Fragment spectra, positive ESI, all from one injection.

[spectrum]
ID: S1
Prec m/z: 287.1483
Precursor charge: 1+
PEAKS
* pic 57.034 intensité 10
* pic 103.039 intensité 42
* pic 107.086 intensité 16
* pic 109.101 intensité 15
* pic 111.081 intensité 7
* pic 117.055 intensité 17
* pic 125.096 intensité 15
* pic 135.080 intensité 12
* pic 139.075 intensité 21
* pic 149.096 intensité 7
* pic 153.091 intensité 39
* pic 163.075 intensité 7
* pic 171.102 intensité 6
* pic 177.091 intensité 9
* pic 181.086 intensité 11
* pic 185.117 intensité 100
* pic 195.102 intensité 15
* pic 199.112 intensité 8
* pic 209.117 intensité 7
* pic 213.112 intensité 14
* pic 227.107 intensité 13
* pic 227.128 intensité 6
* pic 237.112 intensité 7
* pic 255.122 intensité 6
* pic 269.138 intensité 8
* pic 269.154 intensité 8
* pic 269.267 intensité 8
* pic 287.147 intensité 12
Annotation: Ion formula C14H23O6+; adduct and structure open. tR 425 s.
Assigned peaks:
  287.147 C14H23O6+ (precursor)
  269.138 C14H21O5+ (H2O lost)
  255.122 C13H19O5+ (CH4O lost)
  237.112 C13H17O4+ (CH6O2 lost)
  227.128 C12H19O4+ (C2H4O2 lost)
  213.112 C11H17O4+ (C3H6O2 lost)
  209.117 C12H17O3+ (C2H6O3 lost)
  195.102 C11H15O3+ (C3H8O3 lost)
  185.117 C10H17O3+
  181.086 C10H13O3+
  177.091 C11H13O2+
  171.102 C9H15O3+
  153.091 C9H13O2+
  149.096 C10H13O+
  139.075 C8H11O2+
  135.080 C9H11O+
  125.096 C8H13O+
  117.055 C5H9O3+
  111.081 C7H11O+
  109.101 C8H13+
  107.086 C8H11+
  103.039 C4H7O3+
  57.034 C3H5O+

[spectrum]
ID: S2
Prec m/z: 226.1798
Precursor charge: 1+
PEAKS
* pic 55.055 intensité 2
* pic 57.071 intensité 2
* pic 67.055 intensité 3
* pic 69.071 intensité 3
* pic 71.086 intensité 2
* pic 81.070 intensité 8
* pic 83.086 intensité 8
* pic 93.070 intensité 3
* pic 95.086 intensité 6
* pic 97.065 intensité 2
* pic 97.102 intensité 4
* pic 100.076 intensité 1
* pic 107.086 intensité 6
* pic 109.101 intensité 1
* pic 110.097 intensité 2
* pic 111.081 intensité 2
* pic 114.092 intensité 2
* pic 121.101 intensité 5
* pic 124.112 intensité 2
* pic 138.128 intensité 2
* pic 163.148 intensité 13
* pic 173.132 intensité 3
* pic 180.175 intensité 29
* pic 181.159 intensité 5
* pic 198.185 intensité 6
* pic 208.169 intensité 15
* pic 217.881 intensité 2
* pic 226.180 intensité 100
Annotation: Ion formula C13H24NO2+; adduct and structure open. tR 424 s.
Assigned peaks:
  226.180 C13H24NO2+ (precursor)
  208.169 C13H22NO+ (H2O lost)
  198.185 C12H24NO+ (CO lost)
  181.159 C12H21O+ (CH3NO lost)
  180.175 C12H22N+ (CH2O2 lost)
  173.132 C13H17+ (2 H2O + NH3 lost)
  163.148 C12H19+ (CH5NO2 lost)
  138.128 C9H16N+ (C4H8O2 lost)
  124.112 C8H14N+
  121.101 C9H13+
  114.092 C6H12NO+
  111.081 C7H11O+
  110.097 C7H12N+
  109.101 C8H13+
  107.086 C8H11+
  100.076 C5H10NO+
  97.102 C7H13+
  97.065 C6H9O+
  95.086 C7H11+
  93.070 C7H9+
  83.086 C6H11+
  81.070 C6H9+
  71.086 C5H11+
  69.071 C5H9+
  67.055 C5H7+
  57.071 C4H9+
  55.055 C4H7+

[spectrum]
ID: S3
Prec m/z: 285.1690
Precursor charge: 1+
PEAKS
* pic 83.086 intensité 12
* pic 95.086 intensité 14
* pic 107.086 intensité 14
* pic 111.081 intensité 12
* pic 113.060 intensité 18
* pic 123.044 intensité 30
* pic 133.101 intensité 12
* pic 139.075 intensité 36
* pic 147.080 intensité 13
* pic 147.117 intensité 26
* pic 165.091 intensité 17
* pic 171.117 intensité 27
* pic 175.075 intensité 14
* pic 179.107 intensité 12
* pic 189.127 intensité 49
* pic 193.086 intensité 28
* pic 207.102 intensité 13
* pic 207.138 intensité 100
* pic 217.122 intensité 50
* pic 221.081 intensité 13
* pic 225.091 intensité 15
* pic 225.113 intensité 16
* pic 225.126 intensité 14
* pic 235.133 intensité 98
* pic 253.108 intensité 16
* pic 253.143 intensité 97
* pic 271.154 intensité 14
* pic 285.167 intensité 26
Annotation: Ion formula C15H25O5+; adduct and structure open. tR 439 s.
Assigned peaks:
  285.167 C15H25O5+ (precursor)
  271.154 C14H23O5+ (CH2 lost)
  253.143 C14H21O4+ (CH4O lost)
  235.133 C14H19O3+ (CH6O2 lost)
  225.113 C12H17O4+ (C3H8O lost)
  217.122 C14H17O2+ (CH8O3 lost)
  207.138 C13H19O2+ (C2H6O3 lost)
  207.102 C12H15O3+ (C3H10O2 lost)
  189.127 C13H17O+ (C2H8O4 lost)
  179.107 C11H15O2+
  171.117 C13H15+
  165.091 C10H13O2+
  147.117 C11H15+
  147.080 C10H11O+
  139.075 C8H11O2+
  133.101 C10H13+
  123.044 C7H7O2+
  113.060 C6H9O2+
  111.081 C7H11O+
  107.086 C8H11+
  95.086 C7H11+
  83.086 C6H11+

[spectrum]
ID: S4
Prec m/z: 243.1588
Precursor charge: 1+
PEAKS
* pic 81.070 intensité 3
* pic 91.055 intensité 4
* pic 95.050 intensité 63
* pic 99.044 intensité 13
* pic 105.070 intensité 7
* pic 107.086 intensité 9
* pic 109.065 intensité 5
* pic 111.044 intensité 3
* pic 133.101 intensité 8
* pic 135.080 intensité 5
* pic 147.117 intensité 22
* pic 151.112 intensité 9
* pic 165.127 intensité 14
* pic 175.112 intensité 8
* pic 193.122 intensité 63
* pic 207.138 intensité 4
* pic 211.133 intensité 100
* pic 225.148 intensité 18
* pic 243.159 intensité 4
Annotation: Ion formula C13H23O4+; adduct and structure open. tR 430 s.
Assigned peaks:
  243.159 C13H23O4+ (precursor)
  225.148 C13H21O3+ (H2O lost)
  211.133 C12H19O3+ (CH4O lost)
  193.122 C12H17O2+ (CH6O2 lost)
  175.112 C12H15O+ (CH8O3 lost)
  165.127 C11H17O+ (C2H6O3 lost)
  151.112 C10H15O+ (C3H8O3 lost)
  147.117 C11H15+ (C2H8O4 lost)
  133.101 C10H13+
  109.065 C7H9O+
  107.086 C8H11+
  105.070 C8H9+
  99.044 C5H7O2+
  95.050 C6H7O+
  91.055 C7H7+

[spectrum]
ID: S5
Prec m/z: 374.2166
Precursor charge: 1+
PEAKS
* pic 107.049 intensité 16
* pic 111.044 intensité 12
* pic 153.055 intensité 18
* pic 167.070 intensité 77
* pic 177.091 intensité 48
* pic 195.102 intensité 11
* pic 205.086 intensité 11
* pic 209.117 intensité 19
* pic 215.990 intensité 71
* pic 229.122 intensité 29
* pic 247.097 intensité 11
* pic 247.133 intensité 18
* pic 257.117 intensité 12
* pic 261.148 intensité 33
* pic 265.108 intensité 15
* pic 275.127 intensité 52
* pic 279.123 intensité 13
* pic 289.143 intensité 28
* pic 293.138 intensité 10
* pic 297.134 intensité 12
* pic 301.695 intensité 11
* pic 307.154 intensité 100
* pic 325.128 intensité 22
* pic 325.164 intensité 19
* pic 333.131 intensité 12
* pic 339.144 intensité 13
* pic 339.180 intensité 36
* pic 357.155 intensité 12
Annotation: Likely formula C18H28O7 ([M+NH4]+, ion C18H32NO7+). tR 437 s.
Assigned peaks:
  307.154 C17H23O5+ (CH9NO2 lost)
  297.134 C15H21O6+ (C3H11NO lost)
  293.138 C16H21O5+ (C2H11NO2 lost)
  289.143 C17H21O4+ (CH11NO3 lost)
  279.123 C15H19O5+ (C3H13NO2 lost)
  275.127 C16H19O4+ (C2H13NO3 lost)
  261.148 C16H21O3+
  257.117 C16H17O3+
  247.133 C15H19O3+
  229.122 C15H17O2+
  209.117 C12H17O3+
  205.086 C12H13O3+
  195.102 C11H15O3+
  177.091 C11H13O2+
  167.070 C9H11O3+
  153.055 C8H9O3+
  111.044 C6H7O2+
  107.049 C7H7O+

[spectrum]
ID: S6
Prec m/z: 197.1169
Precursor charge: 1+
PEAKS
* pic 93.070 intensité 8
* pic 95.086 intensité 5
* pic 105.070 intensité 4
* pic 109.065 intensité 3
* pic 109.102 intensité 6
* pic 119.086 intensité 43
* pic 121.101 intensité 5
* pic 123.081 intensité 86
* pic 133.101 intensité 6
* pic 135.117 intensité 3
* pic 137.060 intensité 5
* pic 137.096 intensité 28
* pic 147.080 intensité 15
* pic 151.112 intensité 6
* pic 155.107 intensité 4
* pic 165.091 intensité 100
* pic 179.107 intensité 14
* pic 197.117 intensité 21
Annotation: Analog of Methyl jasmonate (CCC=CCC1C(=O)CCC1CC(=O)OC); mass difference -28.0313, -C2H4. 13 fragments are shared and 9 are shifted. Ion C11H17O3+, neutral C11H16O3. The scaffold is a hypothesis. tR 426 s.
Assigned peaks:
  197.117 C11H17O3+ (precursor)
  179.107 C11H15O2+ (H2O lost)
  165.091 C10H13O2+ (CH4O lost)
  151.112 C10H15O+ (CH2O2 lost)
  147.080 C10H11O+ (CH6O2 lost)
  137.096 C9H13O+ (C2H4O2 lost)
  137.060 C8H9O2+ (C3H8O lost)
  133.101 C10H13+ (CH2O2 + H2O lost)
  123.081 C8H11O+ (C3H6O2 lost)
  121.101 C9H13+ (C2H4O3 lost)
  119.086 C9H11+ (C2H6O3 lost)
  109.102 C8H13+ (C3H4O3 lost)
  109.065 C7H9O+ (C4H8O2 lost)
  105.070 C8H9+ (C3H8O3 lost)
  95.086 C7H11+
  93.070 C7H9+

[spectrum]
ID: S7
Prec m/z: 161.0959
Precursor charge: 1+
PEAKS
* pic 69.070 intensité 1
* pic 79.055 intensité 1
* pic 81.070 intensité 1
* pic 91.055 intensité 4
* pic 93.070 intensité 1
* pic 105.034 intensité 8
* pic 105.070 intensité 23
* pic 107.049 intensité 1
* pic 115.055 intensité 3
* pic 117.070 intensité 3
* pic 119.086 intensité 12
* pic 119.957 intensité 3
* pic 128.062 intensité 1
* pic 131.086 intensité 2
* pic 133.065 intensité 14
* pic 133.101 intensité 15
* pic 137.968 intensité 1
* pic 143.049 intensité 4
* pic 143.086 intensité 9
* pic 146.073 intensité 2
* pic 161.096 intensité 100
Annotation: Ion formula C11H13O+; adduct and structure open. tR 423 s.
Assigned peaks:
  161.096 C11H13O+ (precursor)
  143.086 C11H11+ (H2O lost)
  133.101 C10H13+ (CO lost)
  133.065 C9H9O+ (C2H4 lost)
  131.086 C10H11+ (CH2O lost)
  119.086 C9H11+ (C2H2O lost)
  117.070 C9H9+ (C2H4O lost)
  115.055 C9H7+ (C2H6O lost)
  105.070 C8H9+ (C3H4O lost)
  105.034 C7H5O+ (C4H8 lost)
  93.070 C7H9+ (C4H4O lost)
  91.055 C7H7+ (C4H6O lost)
  81.070 C6H9+ (C5H4O lost)
  79.055 C6H7+ (C5H6O lost)
  69.070 C5H9+ (C6H4O lost)

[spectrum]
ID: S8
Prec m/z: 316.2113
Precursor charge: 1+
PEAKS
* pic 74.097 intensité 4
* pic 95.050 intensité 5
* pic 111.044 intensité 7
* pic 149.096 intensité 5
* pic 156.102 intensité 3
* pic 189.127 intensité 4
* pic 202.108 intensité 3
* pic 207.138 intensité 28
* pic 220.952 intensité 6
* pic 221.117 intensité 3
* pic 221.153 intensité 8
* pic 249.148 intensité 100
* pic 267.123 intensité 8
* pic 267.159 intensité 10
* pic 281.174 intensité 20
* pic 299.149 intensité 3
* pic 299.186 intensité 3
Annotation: Likely formula C16H26O5 ([M+NH4]+, ion C16H30NO5+). tR 433 s.
Assigned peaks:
  281.174 C16H25O4+ (H2O + NH3 lost)
  267.159 C15H23O4+ (CH7NO lost)
  249.148 C15H21O3+ (CH9NO2 lost)
  221.153 C14H21O2+ (C2H9NO3 lost)
  207.138 C13H19O2+
  189.127 C13H17O+
  149.096 C10H13O+
  111.044 C6H7O2+
  95.050 C6H7O+

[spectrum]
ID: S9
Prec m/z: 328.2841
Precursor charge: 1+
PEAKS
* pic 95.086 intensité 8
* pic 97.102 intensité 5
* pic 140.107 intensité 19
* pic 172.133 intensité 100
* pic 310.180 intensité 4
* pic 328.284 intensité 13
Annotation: Ion formula C19H38NO3+; adduct and structure open. tR 430 s.
Assigned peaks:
  328.284 C19H38NO3+ (precursor)
  172.133 C9H18NO2+
  140.107 C8H14NO+
  97.102 C7H13+
  95.086 C7H11+

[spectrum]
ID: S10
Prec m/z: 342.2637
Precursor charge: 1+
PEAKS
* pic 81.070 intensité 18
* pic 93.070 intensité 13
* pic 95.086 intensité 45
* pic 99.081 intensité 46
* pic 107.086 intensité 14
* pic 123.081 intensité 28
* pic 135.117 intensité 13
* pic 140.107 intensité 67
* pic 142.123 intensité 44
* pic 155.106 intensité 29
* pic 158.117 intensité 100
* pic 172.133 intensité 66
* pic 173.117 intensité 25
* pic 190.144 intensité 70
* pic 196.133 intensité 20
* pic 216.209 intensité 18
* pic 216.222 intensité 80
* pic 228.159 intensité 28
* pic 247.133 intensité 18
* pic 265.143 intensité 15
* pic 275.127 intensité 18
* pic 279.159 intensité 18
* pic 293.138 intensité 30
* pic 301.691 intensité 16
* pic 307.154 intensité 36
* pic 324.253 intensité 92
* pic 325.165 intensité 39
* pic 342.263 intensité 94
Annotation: Ion formula C19H36NO4+; adduct and structure open. tR 424 s.
Assigned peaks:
  342.263 C19H36NO4+ (precursor)
  228.159 C12H22NO3+
  196.133 C11H18NO2+
  190.144 C9H20NO3+
  173.117 C9H17O3+
  172.133 C9H18NO2+
  158.117 C8H16NO2+
  155.106 C9H15O2+
  142.123 C8H16NO+
  140.107 C8H14NO+
  135.117 C10H15+
  123.081 C8H11O+
  107.086 C8H11+
  99.081 C6H11O+
  95.086 C7H11+
  93.070 C7H9+
  81.070 C6H9+

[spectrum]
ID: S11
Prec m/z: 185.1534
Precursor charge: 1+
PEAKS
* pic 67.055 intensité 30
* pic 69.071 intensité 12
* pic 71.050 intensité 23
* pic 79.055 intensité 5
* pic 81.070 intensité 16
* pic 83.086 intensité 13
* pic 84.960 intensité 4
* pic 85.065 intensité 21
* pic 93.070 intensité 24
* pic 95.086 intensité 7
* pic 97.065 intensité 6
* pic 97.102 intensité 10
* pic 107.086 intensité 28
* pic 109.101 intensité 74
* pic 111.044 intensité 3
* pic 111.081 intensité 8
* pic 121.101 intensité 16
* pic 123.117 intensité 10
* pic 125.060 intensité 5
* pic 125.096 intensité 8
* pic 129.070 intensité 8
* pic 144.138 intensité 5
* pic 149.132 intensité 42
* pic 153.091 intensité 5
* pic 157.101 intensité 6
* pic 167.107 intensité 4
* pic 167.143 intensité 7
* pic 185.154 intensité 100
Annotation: Likely formula C11H20O2 ([M+H]+, ion C11H21O2+). tR 434 s.
Assigned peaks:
  185.154 C11H21O2+ (precursor)
  167.143 C11H19O+ (H2O lost)
  149.132 C11H17+ (2 H2O lost)
  125.096 C8H13O+ (C3H8O lost)
  123.117 C9H15+ (C2H6O2 lost)
  121.101 C9H13+ (C2H8O2 lost)
  111.081 C7H11O+ (C4H10O lost)
  109.101 C8H13+ (C3H8O2 lost)
  107.086 C8H11+ (C3H10O2 lost)
  97.102 C7H13+ (C4H8O2 lost)
  97.065 C6H9O+ (C5H12O lost)
  95.086 C7H11+ (C4H10O2 lost)
  93.070 C7H9+ (C4H12O2 lost)
  85.065 C5H9O+
  83.086 C6H11+
  81.070 C6H9+
  79.055 C6H7+
  71.050 C4H7O+
  69.071 C5H9+
  67.055 C5H7+

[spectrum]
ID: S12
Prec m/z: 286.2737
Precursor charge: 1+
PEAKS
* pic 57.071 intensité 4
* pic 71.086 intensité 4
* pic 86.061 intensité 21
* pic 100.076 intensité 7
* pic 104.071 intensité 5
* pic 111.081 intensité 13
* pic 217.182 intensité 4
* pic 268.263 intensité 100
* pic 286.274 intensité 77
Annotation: Likely formula C17H35NO2 ([M+H]+, ion C17H36NO2+). tR 441 s.
Assigned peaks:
  286.274 C17H36NO2+ (precursor)
  268.263 C17H34NO+ (H2O lost)
  111.081 C7H11O+
  104.071 C4H10NO2+
  100.076 C5H10NO+
  86.061 C4H8NO+
  71.086 C5H11+

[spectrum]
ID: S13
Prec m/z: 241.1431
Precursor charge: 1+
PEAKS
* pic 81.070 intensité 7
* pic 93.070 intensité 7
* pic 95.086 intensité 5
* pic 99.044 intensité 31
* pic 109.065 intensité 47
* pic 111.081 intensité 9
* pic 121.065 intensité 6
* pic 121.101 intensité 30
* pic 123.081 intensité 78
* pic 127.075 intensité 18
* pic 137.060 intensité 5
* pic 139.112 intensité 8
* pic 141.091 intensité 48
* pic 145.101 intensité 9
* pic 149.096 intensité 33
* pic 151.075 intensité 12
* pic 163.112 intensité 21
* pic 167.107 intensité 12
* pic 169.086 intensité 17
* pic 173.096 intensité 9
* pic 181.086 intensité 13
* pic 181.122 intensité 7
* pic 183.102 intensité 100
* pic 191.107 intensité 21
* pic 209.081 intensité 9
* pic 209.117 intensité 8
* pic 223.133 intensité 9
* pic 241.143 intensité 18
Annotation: Ion formula C13H21O4+; adduct and structure open. tR 424 s.
Assigned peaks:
  241.143 C13H21O4+ (precursor)
  223.133 C13H19O3+ (H2O lost)
  209.117 C12H17O3+ (CH4O lost)
  191.107 C12H15O2+ (CH6O2 lost)
  183.102 C10H15O3+ (C3H6O lost)
  181.122 C11H17O2+ (C2H4O2 lost)
  181.086 C10H13O3+ (C3H8O lost)
  173.096 C12H13O+ (CH8O3 lost)
  169.086 C9H13O3+ (C4H8O lost)
  167.107 C10H15O2+ (C3H6O2 lost)
  163.112 C11H15O+ (C2H6O3 lost)
  151.075 C9H11O2+ (C4H10O2 lost)
  149.096 C10H13O+ (C3H8O3 lost)
  145.101 C11H13+ (C2H8O4 lost)
  141.091 C8H13O2+
  139.112 C9H15O+
  137.060 C8H9O2+
  127.075 C7H11O2+
  123.081 C8H11O+
  121.101 C9H13+
  121.065 C8H9O+
  111.081 C7H11O+
  109.065 C7H9O+
  99.044 C5H7O2+
  95.086 C7H11+
  93.070 C7H9+
  81.070 C6H9+

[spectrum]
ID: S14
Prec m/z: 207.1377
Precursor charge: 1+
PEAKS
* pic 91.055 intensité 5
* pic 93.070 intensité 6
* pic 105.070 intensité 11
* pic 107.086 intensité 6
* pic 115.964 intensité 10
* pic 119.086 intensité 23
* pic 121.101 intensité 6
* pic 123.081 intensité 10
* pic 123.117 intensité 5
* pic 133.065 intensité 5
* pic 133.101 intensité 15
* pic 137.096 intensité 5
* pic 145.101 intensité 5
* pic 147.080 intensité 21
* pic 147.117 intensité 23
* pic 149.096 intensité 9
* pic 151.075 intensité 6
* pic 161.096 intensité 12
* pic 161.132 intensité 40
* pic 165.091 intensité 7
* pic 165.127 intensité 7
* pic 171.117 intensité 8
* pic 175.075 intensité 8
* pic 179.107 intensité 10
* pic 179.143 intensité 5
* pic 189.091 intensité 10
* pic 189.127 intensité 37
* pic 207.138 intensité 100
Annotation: Ion formula C13H19O2+; adduct and structure open. tR 423 s.
Assigned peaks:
  207.138 C13H19O2+ (precursor)
  189.127 C13H17O+ (H2O lost)
  179.143 C12H19O+ (CO lost)
  179.107 C11H15O2+ (C2H4 lost)
  171.117 C13H15+ (2 H2O lost)
  165.127 C11H17O+ (C2H2O lost)
  165.091 C10H13O2+ (C3H6 lost)
  161.132 C12H17+ (CH2O2 lost)
  161.096 C11H13O+ (C2H6O lost)
  151.075 C9H11O2+ (C4H8 lost)
  149.096 C10H13O+ (C3H6O lost)
  147.117 C11H15+ (C2H4O2 lost)
  147.080 C10H11O+ (C3H8O lost)
  145.101 C11H13+ (C2H6O2 lost)
  137.096 C9H13O+ (C4H6O lost)
  133.101 C10H13+ (C3H6O2 lost)
  133.065 C9H9O+ (C4H10O lost)
  123.117 C9H15+ (C4H4O2 lost)
  123.081 C8H11O+ (C5H8O lost)
  121.101 C9H13+ (C4H6O2 lost)
  119.086 C9H11+ (C4H8O2 lost)
  107.086 C8H11+
  105.070 C8H9+
  93.070 C7H9+
  91.055 C7H7+

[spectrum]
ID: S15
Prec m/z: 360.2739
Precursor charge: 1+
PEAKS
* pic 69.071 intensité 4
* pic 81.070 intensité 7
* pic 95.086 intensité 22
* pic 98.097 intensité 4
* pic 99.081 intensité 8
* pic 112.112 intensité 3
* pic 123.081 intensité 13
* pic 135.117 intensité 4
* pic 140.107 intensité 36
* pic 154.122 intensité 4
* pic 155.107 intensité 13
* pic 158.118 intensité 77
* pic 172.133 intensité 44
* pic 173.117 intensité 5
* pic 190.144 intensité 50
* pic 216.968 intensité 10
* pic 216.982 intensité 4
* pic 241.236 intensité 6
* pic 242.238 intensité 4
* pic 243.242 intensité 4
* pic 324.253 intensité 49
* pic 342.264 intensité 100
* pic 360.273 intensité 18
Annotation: Likely formula C19H37NO5 ([M+H]+, ion C19H38NO5+). tR 425 s.
Assigned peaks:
  360.273 C19H38NO5+ (precursor)
  342.264 C19H36NO4+ (H2O lost)
  324.253 C19H34NO3+ (2 H2O lost)
  190.144 C9H20NO3+
  173.117 C9H17O3+
  172.133 C9H18NO2+
  158.118 C8H16NO2+
  155.107 C9H15O2+
  140.107 C8H14NO+
  123.081 C8H11O+
  99.081 C6H11O+
  95.086 C7H11+
  81.070 C6H9+

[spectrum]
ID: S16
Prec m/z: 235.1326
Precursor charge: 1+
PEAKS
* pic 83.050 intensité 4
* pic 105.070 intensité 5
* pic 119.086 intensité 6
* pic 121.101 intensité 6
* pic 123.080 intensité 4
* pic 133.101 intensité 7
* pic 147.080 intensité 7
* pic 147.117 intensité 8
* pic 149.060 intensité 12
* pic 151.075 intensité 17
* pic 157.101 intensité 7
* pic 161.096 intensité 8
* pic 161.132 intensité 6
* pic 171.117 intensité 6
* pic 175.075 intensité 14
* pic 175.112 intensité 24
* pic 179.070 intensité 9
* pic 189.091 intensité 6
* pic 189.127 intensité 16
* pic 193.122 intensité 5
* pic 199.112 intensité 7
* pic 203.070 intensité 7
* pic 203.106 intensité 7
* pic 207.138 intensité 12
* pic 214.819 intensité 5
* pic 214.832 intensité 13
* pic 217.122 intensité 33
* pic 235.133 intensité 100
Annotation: Ion formula C14H19O3+; adduct and structure open. tR 427 s.
Assigned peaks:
  235.133 C14H19O3+ (precursor)
  217.122 C14H17O2+ (H2O lost)
  207.138 C13H19O2+ (CO lost)
  203.106 C13H15O2+ (CH4O lost)
  199.112 C14H15O+ (2 H2O lost)
  193.122 C12H17O2+ (C2H2O lost)
  189.127 C13H17O+ (CH2O2 lost)
  189.091 C12H13O2+ (C2H6O lost)
  179.070 C10H11O3+ (C4H8 lost)
  175.112 C12H15O+ (C2H4O2 lost)
  175.075 C11H11O2+ (C3H8O lost)
  171.117 C13H15+ (CH2O2 + H2O lost)
  161.132 C12H17+ (C2H2O3 lost)
  161.096 C11H13O+ (C3H6O2 lost)
  157.101 C12H13+ (C2H6O3 lost)
  151.075 C9H11O2+ (C5H8O lost)
  149.060 C9H9O2+ (C5H10O lost)
  147.117 C11H15+ (C3H4O3 lost)
  147.080 C10H11O+ (C4H8O2 lost)
  133.101 C10H13+
  123.080 C8H11O+
  121.101 C9H13+
  119.086 C9H11+
  105.070 C8H9+
  83.050 C5H7O+

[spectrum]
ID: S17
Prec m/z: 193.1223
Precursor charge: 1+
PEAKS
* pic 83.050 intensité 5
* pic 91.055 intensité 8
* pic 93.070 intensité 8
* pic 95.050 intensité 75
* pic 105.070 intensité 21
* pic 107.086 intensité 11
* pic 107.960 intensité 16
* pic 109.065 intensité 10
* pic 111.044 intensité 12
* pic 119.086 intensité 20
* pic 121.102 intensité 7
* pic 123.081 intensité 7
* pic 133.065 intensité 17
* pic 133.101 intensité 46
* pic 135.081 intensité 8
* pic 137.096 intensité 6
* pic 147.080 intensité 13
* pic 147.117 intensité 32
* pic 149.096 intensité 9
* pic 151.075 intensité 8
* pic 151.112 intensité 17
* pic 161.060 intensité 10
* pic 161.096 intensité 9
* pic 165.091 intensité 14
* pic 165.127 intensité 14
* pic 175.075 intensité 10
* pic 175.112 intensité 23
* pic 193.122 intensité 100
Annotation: Ion formula C12H17O2+; adduct and structure open. tR 431 s.
Assigned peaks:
  193.122 C12H17O2+ (precursor)
  175.112 C12H15O+ (H2O lost)
  165.127 C11H17O+ (CO lost)
  165.091 C10H13O2+ (C2H4 lost)
  161.096 C11H13O+ (CH4O lost)
  151.112 C10H15O+ (C2H2O lost)
  151.075 C9H11O2+ (C3H6 lost)
  149.096 C10H13O+ (C2H4O lost)
  147.117 C11H15+ (CH2O2 lost)
  147.080 C10H11O+ (C2H6O lost)
  137.096 C9H13O+ (C3H4O lost)
  135.081 C9H11O+ (C3H6O lost)
  133.101 C10H13+ (C2H4O2 lost)
  133.065 C9H9O+ (C3H8O lost)
  123.081 C8H11O+ (C4H6O lost)
  121.102 C9H13+ (C3H4O2 lost)
  119.086 C9H11+ (C3H6O2 lost)
  111.044 C6H7O2+ (C6H10 lost)
  109.065 C7H9O+ (C5H8O lost)
  107.086 C8H11+ (C4H6O2 lost)
  105.070 C8H9+ (C4H8O2 lost)
  95.050 C6H7O+ (C6H10O lost)
  93.070 C7H9+
  91.055 C7H7+
  83.050 C5H7O+

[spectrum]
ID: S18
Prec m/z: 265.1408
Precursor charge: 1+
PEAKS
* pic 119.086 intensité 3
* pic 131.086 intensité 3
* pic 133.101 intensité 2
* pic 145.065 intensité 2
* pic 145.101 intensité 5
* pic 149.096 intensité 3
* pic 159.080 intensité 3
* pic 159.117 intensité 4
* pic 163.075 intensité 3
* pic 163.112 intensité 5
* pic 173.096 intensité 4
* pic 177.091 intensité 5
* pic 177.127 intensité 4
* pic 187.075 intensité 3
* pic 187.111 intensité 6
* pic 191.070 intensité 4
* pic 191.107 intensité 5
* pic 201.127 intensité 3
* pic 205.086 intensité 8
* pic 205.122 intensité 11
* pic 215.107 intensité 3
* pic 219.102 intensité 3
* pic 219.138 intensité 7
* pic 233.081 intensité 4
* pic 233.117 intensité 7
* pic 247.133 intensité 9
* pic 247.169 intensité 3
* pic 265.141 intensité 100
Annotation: Likely formula C13H22O4 ([M+Na]+, ion C13H22NaO4+). This ion alone may not settle the call. tR 438 s.
Assigned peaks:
  265.141 C13H22NaO4+ (precursor)
  205.122 C13H17O2+ (H5NaO2 lost)
  191.107 C12H15O2+ (CH7NaO2 lost)
  187.111 C13H15O+ (H7NaO3 lost)
  177.127 C12H17O+ (CH5NaO3 lost)
  177.091 C11H13O2+ (C2H9NaO2 lost)
  173.096 C12H13O+ (CH9NaO3 lost)
  163.112 C11H15O+
  163.075 C10H11O2+
  159.117 C12H15+
  159.080 C11H11O+
  149.096 C10H13O+
  145.101 C11H13+
  145.065 C10H9O+
  133.101 C10H13+
  131.086 C10H11+
  119.086 C9H11+

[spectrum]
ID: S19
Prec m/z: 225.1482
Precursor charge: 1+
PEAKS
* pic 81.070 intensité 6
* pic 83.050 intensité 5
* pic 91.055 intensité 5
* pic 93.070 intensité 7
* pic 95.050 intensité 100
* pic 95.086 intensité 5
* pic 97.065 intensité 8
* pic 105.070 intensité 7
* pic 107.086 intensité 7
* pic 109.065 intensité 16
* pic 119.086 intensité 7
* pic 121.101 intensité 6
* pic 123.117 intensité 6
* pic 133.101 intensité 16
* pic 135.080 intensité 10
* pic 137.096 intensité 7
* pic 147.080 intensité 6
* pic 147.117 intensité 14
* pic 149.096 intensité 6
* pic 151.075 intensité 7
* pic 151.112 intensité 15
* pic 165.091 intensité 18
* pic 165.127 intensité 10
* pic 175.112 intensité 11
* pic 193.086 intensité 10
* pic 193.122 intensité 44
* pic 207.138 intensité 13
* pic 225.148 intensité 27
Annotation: Ion formula C13H21O3+; adduct and structure open. tR 431 s.
Assigned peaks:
  225.148 C13H21O3+ (precursor)
  207.138 C13H19O2+ (H2O lost)
  193.122 C12H17O2+ (CH4O lost)
  175.112 C12H15O+ (CH6O2 lost)
  165.127 C11H17O+ (C2H4O2 lost)
  165.091 C10H13O2+ (C3H8O lost)
  151.112 C10H15O+ (C3H6O2 lost)
  151.075 C9H11O2+ (C4H10O lost)
  149.096 C10H13O+ (C3H8O2 lost)
  147.117 C11H15+ (C2H6O3 lost)
  147.080 C10H11O+ (C3H10O2 lost)
  137.096 C9H13O+ (C4H8O2 lost)
  135.080 C9H11O+ (C4H10O2 lost)
  133.101 C10H13+ (C3H8O3 lost)
  123.117 C9H15+
  121.101 C9H13+
  119.086 C9H11+
  109.065 C7H9O+
  107.086 C8H11+
  105.070 C8H9+
  97.065 C6H9O+
  95.086 C7H11+
  95.050 C6H7O+
  93.070 C7H9+
  91.055 C7H7+
  83.050 C5H7O+
  81.070 C6H9+

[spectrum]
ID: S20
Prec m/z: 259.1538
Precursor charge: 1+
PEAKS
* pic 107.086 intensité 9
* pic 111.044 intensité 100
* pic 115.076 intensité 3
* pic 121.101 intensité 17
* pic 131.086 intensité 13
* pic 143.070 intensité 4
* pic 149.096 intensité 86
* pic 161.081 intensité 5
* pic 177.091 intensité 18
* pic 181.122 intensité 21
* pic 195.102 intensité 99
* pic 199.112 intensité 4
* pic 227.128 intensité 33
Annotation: Likely formula C13H22O5 ([M+H]+, ion C13H23O5+). Class: Fatty Acyls. tR 433 s.
Ranked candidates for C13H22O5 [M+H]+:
  dimethyl 6-oxoundecanedioate, COC(=O)CCCCC(=O)CCCCC(=O)OC: 13%
  something else: 87%
Assigned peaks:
  227.128 C12H19O4+ (CH4O lost)
  195.102 C11H15O3+ (C2H8O2 lost)
  181.122 C11H17O2+ (C2H6O3 lost)
  177.091 C11H13O2+ (C2H10O3 lost)
  161.081 C7H13O4+ (C6H10O lost)
  149.096 C10H13O+
  143.070 C7H11O3+
  131.086 C10H11+
  121.101 C9H13+
  111.044 C6H7O2+
  107.086 C8H11+

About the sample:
Source given for the study: Synechococcus and Environmental
Instrument: Q-Exactive HF
Preparation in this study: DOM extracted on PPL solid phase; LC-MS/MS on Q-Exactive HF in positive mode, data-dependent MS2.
Method: Q-Exactive HF, positive mode, MS2
Title: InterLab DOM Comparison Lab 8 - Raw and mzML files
